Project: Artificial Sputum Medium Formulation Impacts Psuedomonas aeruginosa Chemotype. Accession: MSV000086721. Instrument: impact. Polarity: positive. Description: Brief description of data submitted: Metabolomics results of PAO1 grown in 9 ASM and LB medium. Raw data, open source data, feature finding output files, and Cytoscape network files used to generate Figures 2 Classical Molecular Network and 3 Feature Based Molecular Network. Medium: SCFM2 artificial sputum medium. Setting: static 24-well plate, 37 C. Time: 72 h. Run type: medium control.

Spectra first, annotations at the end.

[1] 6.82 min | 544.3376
544.336	234
487.269	51
486.267	266
485.264	999	C23H43NaO7P+ (C3H9N lost)
339.289	146
146.981	259	C2H5NaO4P+
104.107	411	C5H14NO+
86.097	83	C5H12N+
[2] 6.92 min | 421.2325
421.233	999	C18H39NaO7P+ (precursor)
340.943	44
322.152	60
321.143	926	C12H27NaO6P+
227.060	46
221.055	323
210.082	58
203.046	126
146.981	693	C2H5NaO4P+
141.089	96
[3] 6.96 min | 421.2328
421.234	999	C18H39NaO7P+ (precursor)
419.281	54
322.150	85
321.143	410	C12H27NaO6P+
234.115	48
221.055	189
210.079	92
203.042	83	C6H13NaO4P+
146.983	439
128.077	41
[4] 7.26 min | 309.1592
309.159	306	C19H21N2O2+ (precursor)
292.133	82	C19H18NO2+ (NH3 lost)
252.087	91
251.081	130	C15H11N2O2+ (C4H10 lost)
249.079	91
239.080	472	C14H11N2O2+ (C5H10 lost)
238.072	999
235.087	72	C15H11N2O+ (C4H10O lost)
224.070	85	C14H10NO2+ (C5H11N lost)
209.059	80	C14H9O2+
[5] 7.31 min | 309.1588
309.159	239	C19H21N2O2+ (precursor)
292.132	60	C19H18NO2+ (NH3 lost)
252.088	79
251.081	128	C15H11N2O2+ (C4H10 lost)
249.077	81
239.079	371
238.073	999
235.085	60	C15H11N2O+ (C4H10O lost)
224.069	59	C14H10NO2+ (C5H11N lost)
223.086	53	C14H11N2O+ (C5H10O lost)
[6] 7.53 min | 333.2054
227.106	227
199.111	979	C14H15O+
181.101	118	C14H13+
172.119	133
171.116	999	C13H15+
171.079	124	C12H11O+
157.102	404	C12H13+
144.089	116
143.085	697	C11H11+
129.069	684	C10H9+
[7] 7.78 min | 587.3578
264.168	66
263.164	319	C16H23O3+ (*CCOC(=O)CCc1cc(C)c(O)c(C(C)(C)C)c1)
219.137	65	C14H19O2+ (*C(=O)CCc1cc(C)c(O)c(C(C)(C)C)c1)
208.105	61
207.101	505	C12H15O3+
178.130	96
177.126	999	C12H17O+ (*Cc1cc(C)c(O)c(C(C)(C)C)c1)
163.075	128	C10H11O2+
121.065	123	C8H9O+
87.044	100	C4H7O2+
[8] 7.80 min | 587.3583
263.163	349	C16H23O3+
219.136	97	C14H19O2+
207.101	418	C12H15O3+
178.130	119
177.127	999	C12H17O+
163.076	124	C10H11O2+
121.065	160	C8H9O+
87.045	113	C4H7O2+
[9] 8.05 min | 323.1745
323.174	141	C20H23N2O2+ (precursor)
308.150	201
265.096	193	C16H13N2O2+ (C4H10 lost)
253.092	165
252.088	999
251.080	685	C15H11N2O2+ (C5H12 lost)
235.086	167	C15H11N2O+ (C5H12O lost)
235.062	43
225.077	60
[10] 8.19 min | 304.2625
190.081	60
149.941	50
137.078	73
136.075	999	C8H10NO+
133.102	58	C10H13+
130.066	52	C9H8N+
121.063	54	C8H9O+
99.118	52
94.066	126	C6H8N+
71.085	102	C5H11+
[11] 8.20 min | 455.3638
439.339	386
438.334	999	C29H44NO2+ (NH3 lost)
392.330	209	C28H42N+ (CH5NO2 lost)
383.348	164
382.347	308	C27H44N+ (C2H3NO2 lost)
322.142	219
188.070	162	C11H10NO2+
168.080	174	C12H10N+
144.080	214	C10H10N+
130.065	255	C9H8N+
[12] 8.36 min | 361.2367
348.182	313
333.164	102
268.300	69
213.092	343
195.078	187	C14H11O+
185.097	174	C13H13O+
158.103	127
157.101	618	C12H13+
143.087	279	C11H11+
129.069	999	C10H9+

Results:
1 (544.3376): Tentative: LPC 18:1 (C26H52NO7P, [M+Na]+). Double-bond position and branching are not determined. Compound class: lysophosphatidylcholine.
2 (421.2325): C18H39NaO7P+; most likely C18H39O7P as [M+Na]+. No structure assigned. Likely class: Organic phosphoric acids and derivatives.
Possible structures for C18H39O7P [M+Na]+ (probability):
Tri(butoxyethyl)phosphate, CCCCOCCOP(=O)(OCCOCCCC)OCCOCCCC (0.17)
something else (0.83)
3 (421.2328): C18H39O7P, [M+Na]+: Tri(butoxyethyl)phosphate or an isomer (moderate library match). CCCCOCCOP(=O)(OCCOCCCC)OCCOCCCC. Class: Organic phosphoric acids and derivatives.
4 (309.1592): C19H21N2O2+; most likely C19H20N2O2 as [M+H]+. No structure assigned. Likely class: Anthracenes. (p = 1.00).
Possible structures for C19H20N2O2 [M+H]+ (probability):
1-amino-4-(pentylamino)anthracene-9,10-dione, CCCCCNc1ccc(N)c2c1C(=O)c1ccccc1C2=O (0.07)
CC(C)CCNc1ccc(N)c2c1C(=O)c1ccccc1C2=O (in silico) (0.05)
something else (0.88)
5 (309.1588): C19H21N2O2+; most likely C19H20N2O2 as [M+H]+. No structure assigned. Likely class: Anthracenes.
Possible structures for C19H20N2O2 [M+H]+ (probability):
1-amino-4-(pentylamino)anthracene-9,10-dione, CCCCCNc1ccc(N)c2c1C(=O)c1ccccc1C2=O (0.07)
CC(C)CCNc1ccc(N)c2c1C(=O)c1ccccc1C2=O (in silico) (0.05)
something else (0.88)
6 (333.2054): C20H29O4+; most likely C20H28O4 as [M+H]+. No structure assigned. (p = 0.92)
7 (587.3578): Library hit: Cc1cc(CCC(=O)OCCOCCOCCOC(=O)CCc2cc(C)c(O)c(C(C)(C)C)c2)cc(C(C)(C)C)c1O; C34H50O8; [M+H]+.
8 (587.3583): Level 3: C34H50O8 | [M+H]+ | Cc1cc(CCC(=O)OCCOCCOCCOC(=O)CCc2cc(C)c(O)c(C(C)(C)C)c2)cc(C(C)(C)C)c1O or isomer
9 (323.1745): The ion is C20H23N2O2+. Likely class: Anthracenes.
10 (304.2625): The ion is C20H34NO+. Possibly formed in the source.
11 (455.3638): C29H47N2O2+; most likely C29H46N2O2 as [M+H]+. No structure assigned.
Possible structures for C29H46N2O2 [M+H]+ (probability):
CCCCCCCCCCCCCCCCCC1NC(C(=O)O)Cc2c1[nH]c1ccccc21 (in silico) (0.20)
something else (0.80)
12 (361.2367): The ion is C22H33O4+. (p = 0.92)
